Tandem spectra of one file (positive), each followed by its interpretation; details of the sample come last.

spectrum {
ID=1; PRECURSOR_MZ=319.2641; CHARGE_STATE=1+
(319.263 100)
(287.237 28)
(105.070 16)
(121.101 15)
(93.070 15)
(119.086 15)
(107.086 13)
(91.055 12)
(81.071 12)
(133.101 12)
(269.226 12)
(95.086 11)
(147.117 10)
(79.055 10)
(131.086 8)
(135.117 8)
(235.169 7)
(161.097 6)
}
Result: Ion formula C21H35O2+; adduct and structure open. Eluted at 977 s.
Peak assignments: 79.055 C6H7+ | 81.071 C6H9+ | 91.055 C7H7+ | 93.070 C7H9+ | 95.086 C7H11+ | 105.070 C8H9+ | 107.086 C8H11+ | 119.086 C9H11+ | 121.101 C9H13+ | 131.086 C10H11+ | 133.101 C10H13+ | 135.117 C10H15+ | 147.117 C11H15+ | 161.097 C11H13O+ | 235.169 C15H23O2+ | 269.226 C20H29+ | 287.237 C20H31O+ | 319.263 C21H35O2+ precursor

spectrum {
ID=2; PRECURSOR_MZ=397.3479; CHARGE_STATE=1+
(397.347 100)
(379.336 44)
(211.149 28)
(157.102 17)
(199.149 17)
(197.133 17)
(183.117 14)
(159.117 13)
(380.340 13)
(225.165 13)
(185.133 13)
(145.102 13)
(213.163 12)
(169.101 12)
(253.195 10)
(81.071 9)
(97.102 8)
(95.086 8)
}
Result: Ion formula C28H45O+; adduct and structure open. Likely class: Steroids and steroid derivatives. Eluted at 993 s.
Peak assignments: 81.071 C6H9+ | 95.086 C7H11+ | 97.102 C7H13+ | 145.102 C11H13+ | 157.102 C12H13+ | 159.117 C12H15+ | 169.101 C13H13+ | 183.117 C14H15+ | 185.133 C14H17+ | 197.133 C15H17+ | 199.149 C15H19+ | 211.149 C16H19+ | 213.163 C16H21+ | 225.165 C17H21+ | 253.195 C19H25+ | 379.336 C28H43+ | 397.347 C28H45O+ precursor

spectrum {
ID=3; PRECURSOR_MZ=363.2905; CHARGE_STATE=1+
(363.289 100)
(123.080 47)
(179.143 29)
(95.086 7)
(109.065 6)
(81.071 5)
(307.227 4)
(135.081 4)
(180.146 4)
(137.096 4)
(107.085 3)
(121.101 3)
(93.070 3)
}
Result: Ion formula C23H39O3+; adduct and structure open. Likely class: Fatty Acyls. Eluted at 998 s.
Peak assignments: 81.071 C6H9+ | 93.070 C7H9+ | 95.086 C7H11+ | 107.085 C8H11+ | 109.065 C7H9O+ | 121.101 C9H13+ | 123.080 C8H11O+ | 135.081 C9H11O+ | 137.096 C9H13O+ | 179.143 C12H19O+ | 307.227 C19H31O3+ | 363.289 C23H39O3+ precursor

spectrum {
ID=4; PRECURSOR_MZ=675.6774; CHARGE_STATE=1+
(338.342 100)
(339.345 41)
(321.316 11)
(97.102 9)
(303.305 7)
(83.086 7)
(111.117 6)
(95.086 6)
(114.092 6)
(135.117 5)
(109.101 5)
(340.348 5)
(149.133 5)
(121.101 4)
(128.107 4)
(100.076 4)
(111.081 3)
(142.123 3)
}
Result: Ion formula C44H87N2O2+; adduct and structure open. Likely class: Fatty Acyls. Eluted at 1013 s.
Peak assignments: 83.086 C6H11+ | 95.086 C7H11+ | 97.102 C7H13+ | 100.076 C5H10NO+ | 109.101 C8H13+ | 111.117 C8H15+ | 114.092 C6H12NO+ | 121.101 C9H13+ | 128.107 C7H14NO+ | 135.117 C10H15+ | 149.133 C11H17+ | 303.305 C22H39+ | 321.316 C22H41O+ | 338.342 C22H44NO+

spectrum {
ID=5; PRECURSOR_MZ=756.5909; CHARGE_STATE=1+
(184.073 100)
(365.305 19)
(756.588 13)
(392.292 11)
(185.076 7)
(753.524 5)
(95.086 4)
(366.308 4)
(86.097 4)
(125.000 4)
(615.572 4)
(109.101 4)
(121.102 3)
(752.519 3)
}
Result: Ion formula C43H83NO7P+; adduct and structure open. Likely class: Glycerophospholipids. Eluted at 1029 s.
Peak assignments: 95.086 C7H11+ | 184.073 C5H15NO4P+ | 365.305 C23H41O3+ | 392.292 C20H43NO4P+ | 756.588 C43H83NO7P+ precursor

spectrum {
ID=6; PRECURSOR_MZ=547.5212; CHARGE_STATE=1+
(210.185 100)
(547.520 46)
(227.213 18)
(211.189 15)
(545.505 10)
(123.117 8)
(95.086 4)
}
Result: The ion is best explained as C35H67N2O2+. Eluted at 1043 s.
Peak assignments: 123.117 C9H15+ | 210.185 C13H24NO+ | 227.213 C13H27N2O+ | 547.520 C35H67N2O2+ precursor

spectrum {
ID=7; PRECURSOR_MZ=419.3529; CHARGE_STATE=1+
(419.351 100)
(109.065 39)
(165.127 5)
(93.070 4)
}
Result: Ion formula C27H47O3+; adduct and structure open. Eluted at 1060 s.
Chance of each structure for C27H46O3 [M+H]+: benzyl 10-hydroxyicosanoate, CCCCCCCCCCC(O)CCCCCCCCC(=O)OCc1ccccc1: 0.27 | C=CCCCCCCC1C(OC2CC(C)CCC2C(C)C)OC(=O)C1CC=CCC: 0.10 | CC(CCCC(C)(C)O)C1CCCC2C(CCC3=CC(O)CC(O)C3)=CCCC21C: 0.06 | none of these: 0.57
Peak assignments: 93.070 C7H9+ | 109.065 C7H9O+ | 165.127 C11H17O+ | 419.351 C27H47O3+ precursor

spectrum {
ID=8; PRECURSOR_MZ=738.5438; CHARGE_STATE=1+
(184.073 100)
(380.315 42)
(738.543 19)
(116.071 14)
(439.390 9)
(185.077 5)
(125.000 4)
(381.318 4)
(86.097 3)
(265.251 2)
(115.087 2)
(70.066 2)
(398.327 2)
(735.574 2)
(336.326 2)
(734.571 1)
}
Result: Level 3: PC O-34:5 | C42H76NO7P | [M+H]+. Eluted at 1060 s.
Peak assignments: 116.071 C5H10NO2+ | 125.000 C2H6O4P+ | 184.073 C5H15NO4P+ | 380.315 C23H42NO3+ | 738.543 C42H77NO7P+ precursor

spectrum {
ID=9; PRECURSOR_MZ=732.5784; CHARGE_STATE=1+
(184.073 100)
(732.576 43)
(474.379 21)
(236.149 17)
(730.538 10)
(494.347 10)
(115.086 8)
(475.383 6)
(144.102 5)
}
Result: DGTS 34:4, C44H77NO7, [M+H]+; DGTS or DGTA betaine lipid by its class-specific fragments. Only the total of carbons and double bonds is known. Eluted at 1090 s.
Peak assignments: 144.102 C7H14NO2+ | 236.149 C10H22NO5+ | 474.379 C26H52NO6+ | 494.347 C28H48NO6+ | 732.576 C44H78NO7+ precursor

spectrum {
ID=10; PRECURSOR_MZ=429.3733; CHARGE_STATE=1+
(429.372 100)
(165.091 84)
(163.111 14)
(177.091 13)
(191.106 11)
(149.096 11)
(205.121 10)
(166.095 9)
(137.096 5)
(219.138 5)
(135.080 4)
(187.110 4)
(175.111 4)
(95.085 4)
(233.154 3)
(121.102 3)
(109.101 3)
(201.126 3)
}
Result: Ion formula C29H49O2+; adduct and structure open. Likely class: Prenol lipids. Eluted at 1100 s.
Chance of each structure for C29H48O2 [M+H]+: Cc1c(C)c2c(c(C)c1O)CCC(C)(C=CCC(C)CCCC(C)CCCC(C)C)O2: 0.26 | none of these: 0.74
Peak assignments: 95.085 C7H11+ | 135.080 C9H11O+ | 137.096 C9H13O+ | 149.096 C10H13O+ | 163.111 C11H15O+ | 165.091 C10H13O2+ | 175.111 C12H15O+ | 177.091 C11H13O2+ | 219.138 C14H19O2+ | 233.154 C15H21O2+ | 429.372 C29H49O2+ precursor

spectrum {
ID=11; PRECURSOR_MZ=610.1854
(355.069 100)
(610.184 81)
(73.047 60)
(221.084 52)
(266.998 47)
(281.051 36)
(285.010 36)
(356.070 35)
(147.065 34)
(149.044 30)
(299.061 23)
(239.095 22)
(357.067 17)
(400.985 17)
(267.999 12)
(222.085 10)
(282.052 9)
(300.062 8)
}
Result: Not annotated. Eluted at 1178 s.

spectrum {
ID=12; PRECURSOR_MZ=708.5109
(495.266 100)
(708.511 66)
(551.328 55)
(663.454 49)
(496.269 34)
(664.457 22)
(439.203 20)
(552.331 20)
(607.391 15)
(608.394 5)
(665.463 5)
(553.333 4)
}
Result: No annotation. Eluted at 1198 s.

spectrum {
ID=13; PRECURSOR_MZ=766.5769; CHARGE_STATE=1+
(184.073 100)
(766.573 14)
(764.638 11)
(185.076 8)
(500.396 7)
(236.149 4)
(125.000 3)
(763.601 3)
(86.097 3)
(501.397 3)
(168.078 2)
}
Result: [M+H]+ of PC O-36:5, C44H80NO7P (rule-based lipid annotation). Only the total of carbons and double bonds is known. Eluted at 1485 s.
Peak assignments: 184.073 C5H15NO4P+ | 766.573 C44H81NO7P+ precursor

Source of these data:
Organism or sample type: Verongula (sponge)
Sample: extract: dichloromethane-methanol (1:1); method: C18 reversed phase, positive ESI, Bruker ImpactII Qq-TOF; material: frozen sponge tissue
Project: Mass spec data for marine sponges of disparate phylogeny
